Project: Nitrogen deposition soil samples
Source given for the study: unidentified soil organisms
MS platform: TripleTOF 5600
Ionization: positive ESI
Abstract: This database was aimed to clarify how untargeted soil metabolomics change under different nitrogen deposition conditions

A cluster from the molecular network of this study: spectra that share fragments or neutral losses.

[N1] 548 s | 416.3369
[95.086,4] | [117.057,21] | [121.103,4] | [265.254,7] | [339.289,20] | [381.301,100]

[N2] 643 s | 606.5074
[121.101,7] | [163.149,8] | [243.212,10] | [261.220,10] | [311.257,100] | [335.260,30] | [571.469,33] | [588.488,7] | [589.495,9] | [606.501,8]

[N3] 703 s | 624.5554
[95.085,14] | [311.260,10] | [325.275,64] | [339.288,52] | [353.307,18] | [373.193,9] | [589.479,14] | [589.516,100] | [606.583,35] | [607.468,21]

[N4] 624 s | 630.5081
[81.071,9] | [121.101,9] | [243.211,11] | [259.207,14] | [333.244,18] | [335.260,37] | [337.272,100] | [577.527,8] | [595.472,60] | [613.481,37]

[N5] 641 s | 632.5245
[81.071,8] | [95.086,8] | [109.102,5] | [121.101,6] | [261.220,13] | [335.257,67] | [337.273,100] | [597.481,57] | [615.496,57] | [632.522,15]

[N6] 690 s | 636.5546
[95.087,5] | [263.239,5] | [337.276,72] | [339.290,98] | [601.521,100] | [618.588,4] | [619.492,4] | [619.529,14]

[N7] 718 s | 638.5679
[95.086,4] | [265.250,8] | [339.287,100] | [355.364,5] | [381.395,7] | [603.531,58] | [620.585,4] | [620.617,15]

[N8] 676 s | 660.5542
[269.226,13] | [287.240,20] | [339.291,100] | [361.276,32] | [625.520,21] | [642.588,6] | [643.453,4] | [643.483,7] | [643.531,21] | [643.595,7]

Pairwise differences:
N6 - N5: 4.030 (+H4)
N6 - N1: 220.218 (+C16H28)
N8 - N6: 24.000 (+C2)
N6 - N3: 11.999 (+C)
N7 - N6: 2.013 (+H2)
N5 - N4: 2.016 (+H2)
N5 - N2: 26.017 (+C2H2)

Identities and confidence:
N6: Fragments are those of a diacylglycerol. Mass fits DG 18:1_18:2, C39H70O5, as [M+NH4]+.
N5: Ion formula C39H70NO5+; adduct and structure open. Class: Glycerolipids. (p = 1.00)
N1: Ion formula C23H46NO5+; adduct and structure open. Class: Glycerolipids. (p = 1.00)
N8: Ion formula C41H74NO5+; adduct and structure open.
N3: Level 3: DG 17:1_18:1 | C38H70O5 | [M+NH4]+.
N7: Ion C39H76NO5+, likely [M+NH4]+ of C39H72O5; structure open. Class: Glycerolipids.
N4: Level 3: DG 36:6 | C39H64O5 | [M+NH4]+.
N2: Level 3: DG 16:1_18:3 | C37H64O5 | [M+NH4]+.
